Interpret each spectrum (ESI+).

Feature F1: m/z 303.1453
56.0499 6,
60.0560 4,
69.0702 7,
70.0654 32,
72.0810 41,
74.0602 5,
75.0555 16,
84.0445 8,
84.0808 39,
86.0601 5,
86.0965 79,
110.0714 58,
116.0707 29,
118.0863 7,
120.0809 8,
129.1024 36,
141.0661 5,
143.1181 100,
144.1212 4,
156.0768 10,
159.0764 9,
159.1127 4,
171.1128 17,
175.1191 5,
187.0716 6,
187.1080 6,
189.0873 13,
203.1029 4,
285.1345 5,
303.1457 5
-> Ion formula C15H19N4O3+; adduct and structure open. Estimated probability 1.00. It comes off at 0.4 min.
Peaks: 56.0499: C3H6N+ | 69.0702: C5H9+ | 70.0654: C4H8N+ | 72.0810: C4H10N+ | 74.0602: C3H8NO+ | 75.0555: C2H7N2O+ | 84.0445: C4H6NO+ | 84.0808: C5H10N+ | 86.0601: C4H8NO+ | 86.0965: C5H12N+ | 110.0714: C5H8N3+ | 116.0707: C5H10NO2+ | 118.0863: C5H12NO2+ | 120.0809: C8H10N+ | 129.1024: C6H13N2O+ | 141.0661: C6H9N2O2+ | 143.1181: C7H15N2O+ | 156.0768: C6H10N3O2+ | 159.0764: C6H11N2O3+ | 159.1127: C7H15N2O2+ | 171.1128: C8H15N2O2+ | 187.1080: C8H15N2O3+ | 285.1345: C15H17N4O2+ | 303.1457: C15H19N4O3+ precursor

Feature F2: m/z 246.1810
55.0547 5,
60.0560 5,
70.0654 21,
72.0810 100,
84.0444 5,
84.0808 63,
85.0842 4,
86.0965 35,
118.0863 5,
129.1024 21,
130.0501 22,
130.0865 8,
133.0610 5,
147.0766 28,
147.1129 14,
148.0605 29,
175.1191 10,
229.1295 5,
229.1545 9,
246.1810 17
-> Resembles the [M+H]+ spectrum of Lysyl-Isoleucine (CCC(C)C(NC(=O)C(N)CCCCN)C(=O)O, m/z 260.1969); the precursor differs by -CH2. Likely C11H23N3O3, observed as [M+H]+. Suggests one CH2 fewer (demethylated form or lower homolog). The link is tentative. It comes off at 0.3 min.
Peaks: 55.0547: C4H7+ | 70.0654: C4H8N+ | 72.0810: C4H10N+ | 84.0444: C4H6NO+ | 84.0808: C5H10N+ | 86.0965: C5H12N+ | 118.0863: C5H12NO2+ | 129.1024: C6H13N2O+ | 130.0501: C5H8NO3+ | 130.0865: C6H12NO2+ | 133.0610: C4H9N2O3+ | 147.0766: C5H11N2O3+ | 147.1129: C6H15N2O2+ | 229.1545: C11H21N2O3+ | 246.1810: C11H24N3O3+ precursor

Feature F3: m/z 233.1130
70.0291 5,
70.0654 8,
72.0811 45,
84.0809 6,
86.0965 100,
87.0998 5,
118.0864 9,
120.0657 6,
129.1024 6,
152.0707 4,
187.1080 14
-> C9H17N2O5+; most likely C9H16N2O5 as [M+H]+. No structure assigned. Estimated probability 0.97. It comes off at 0.4 min.
Peaks: 70.0291: C3H4NO+ | 70.0654: C4H8N+ | 72.0811: C4H10N+ | 84.0809: C5H10N+ | 86.0965: C5H12N+ | 118.0864: C5H12NO2+ | 120.0657: C4H10NO3+ | 129.1024: C6H13N2O+ | 152.0707: C8H10NO2+ | 187.1080: C8H15N2O3+

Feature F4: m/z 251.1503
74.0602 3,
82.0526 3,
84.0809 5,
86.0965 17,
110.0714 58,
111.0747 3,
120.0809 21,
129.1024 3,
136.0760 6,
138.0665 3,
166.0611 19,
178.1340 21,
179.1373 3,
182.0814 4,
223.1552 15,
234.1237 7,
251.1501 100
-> Ion formula C12H19N4O2+; adduct and structure open. Likely class: Carboxylic acids and derivatives. Estimated probability 0.99. It comes off at 0.4 min.
Peaks: 74.0602: C3H8NO+ | 84.0809: C5H10N+ | 86.0965: C5H12N+ | 110.0714: C5H8N3+ | 120.0809: C8H10N+ | 129.1024: C6H13N2O+ | 136.0760: C8H10NO+ | 138.0665: C6H8N3O+ | 166.0611: C7H8N3O2+ | 178.1340: C10H16N3+ | 223.1552: C11H19N4O+ | 234.1237: C12H16N3O2+ | 251.1501: C12H19N4O2+ precursor

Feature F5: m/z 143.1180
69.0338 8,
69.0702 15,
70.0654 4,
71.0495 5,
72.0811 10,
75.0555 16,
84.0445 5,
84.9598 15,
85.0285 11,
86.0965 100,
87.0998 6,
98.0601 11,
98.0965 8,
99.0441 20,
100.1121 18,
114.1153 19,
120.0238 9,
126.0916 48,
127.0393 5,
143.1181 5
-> Best ion formula, uncertain: C7H15N2O+. Estimated probability 0.81. It comes off at 0.5 min.
Peaks: 69.0338: C4H5O+ | 69.0702: C5H9+ | 70.0654: C4H8N+ | 71.0495: C4H7O+ | 72.0811: C4H10N+ | 75.0555: C2H7N2O+ | 84.0445: C4H6NO+ | 86.0965: C5H12N+ | 98.0601: C5H8NO+ | 98.0965: C6H12N+ | 100.1121: C6H14N+ | 126.0916: C7H12NO+ | 143.1181: C7H15N2O+ precursor

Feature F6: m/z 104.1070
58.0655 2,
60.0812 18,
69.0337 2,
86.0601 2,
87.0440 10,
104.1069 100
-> [M]+ of C5H14NO: Choline, C[N+](C)(C)CCO. Estimated probability 0.95. It comes off at 0.2 min.
Peaks: 58.0655: C3H8N+ dimethyliminium | 60.0812: C3H10N+ protonated trimethylamine | 104.1069: C5H14NO+ precursor
Chance of each structure for C5H14NO [M]+: Choline, C[N+](C)(C)CCO: 95% | other: 5%

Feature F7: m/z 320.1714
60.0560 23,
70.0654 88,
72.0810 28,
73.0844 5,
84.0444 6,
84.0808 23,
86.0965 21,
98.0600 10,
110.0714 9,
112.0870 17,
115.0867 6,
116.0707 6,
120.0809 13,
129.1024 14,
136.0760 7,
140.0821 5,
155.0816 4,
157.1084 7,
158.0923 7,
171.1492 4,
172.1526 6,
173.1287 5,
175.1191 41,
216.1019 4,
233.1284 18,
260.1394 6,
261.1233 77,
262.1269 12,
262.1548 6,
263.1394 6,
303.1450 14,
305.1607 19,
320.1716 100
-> Formula C15H21N5O3 ([M+H]+), rings plus double bonds: 8. No structure assigned. It comes off at 0.4 min.
Peaks: 70.0654: C4H8N+ | 72.0810: C4H10N+ | 84.0444: C4H6NO+ | 84.0808: C5H10N+ | 86.0965: C5H12N+ | 98.0600: C5H8NO+ | 110.0714: C5H8N3+ | 112.0870: C5H10N3+ | 115.0867: C5H11N2O+ | 116.0707: C5H10NO2+ | 120.0809: C8H10N+ | 129.1024: C6H13N2O+ | 136.0760: C8H10NO+ | 140.0821: C6H10N3O+ | 155.0816: C7H11N2O2+ | 157.1084: C6H13N4O+ | 158.0923: C6H12N3O2+ | 171.1492: C9H19N2O+ | 173.1287: C8H17N2O2+ | 175.1191: C6H15N4O2+ | 216.1019: C13H14NO2+ | 233.1284: C13H17N2O2+ | 260.1394: C14H18N3O2+ | 261.1233: C14H17N2O3+ | 262.1548: C14H20N3O2+ | 263.1394: C14H19N2O3+ | 303.1450: C15H19N4O3+ | 320.1716: C15H22N5O3+ precursor

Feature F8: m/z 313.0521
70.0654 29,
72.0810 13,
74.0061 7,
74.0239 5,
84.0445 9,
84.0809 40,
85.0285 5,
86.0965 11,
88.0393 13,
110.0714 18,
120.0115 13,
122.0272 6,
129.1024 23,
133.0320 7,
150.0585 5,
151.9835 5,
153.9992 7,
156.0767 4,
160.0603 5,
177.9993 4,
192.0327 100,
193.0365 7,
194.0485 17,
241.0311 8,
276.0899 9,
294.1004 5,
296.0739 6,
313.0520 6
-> C9H17N2O6S2+; most likely C9H16N2O6S2 as [M+H]+. No structure assigned. Estimated probability 0.98. It comes off at 0.3 min.
Peaks: 70.0654: C4H8N+ | 72.0810: C4H10N+ | 74.0061: C2H4NS+ | 74.0239: C2H4NO2+ | 84.0445: C4H6NO+ | 84.0809: C5H10N+ | 85.0285: C4H5O2+ | 86.0965: C5H12N+ | 88.0393: C3H6NO2+ | 120.0115: C3H6NO2S+ | 122.0272: C3H8NO2S+ | 129.1024: C6H13N2O+ | 133.0320: C5H9O2S+ | 150.0585: C5H12NO2S+ | 151.9835: C3H6NO2S2+ | 153.9992: C3H8NO2S2+ | 160.0603: C6H10NO4+ | 177.9993: C5H8NO2S2+ | 192.0327: C6H10NO4S+ | 194.0485: C6H12NO4S+ | 241.0311: C6H13N2O4S2+ | 313.0520: C9H17N2O6S2+ precursor
Chance of each structure for C9H16N2O6S2 [M+H]+: CC(O)C(=O)NC(CSSCC(N)C(=O)O)C(=O)O (in silico): 18% | CC(NC(CSSCC(N)C(=O)O)C(=O)O)C(=O)O: 3% | other: 79%

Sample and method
Organism or sample type: Bacteroides cellulosilyticus
Acquired on: Q Exactive
Preparation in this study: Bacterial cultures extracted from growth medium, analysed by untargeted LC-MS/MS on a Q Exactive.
Treatment: bile acids added
Material: bacterial culture
Strain: G001318345 | Bacteroides cellulosilyticus DSM 14838
Time: 72 h
Title: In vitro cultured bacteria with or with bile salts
Tags: Bile acids, Mono-culture
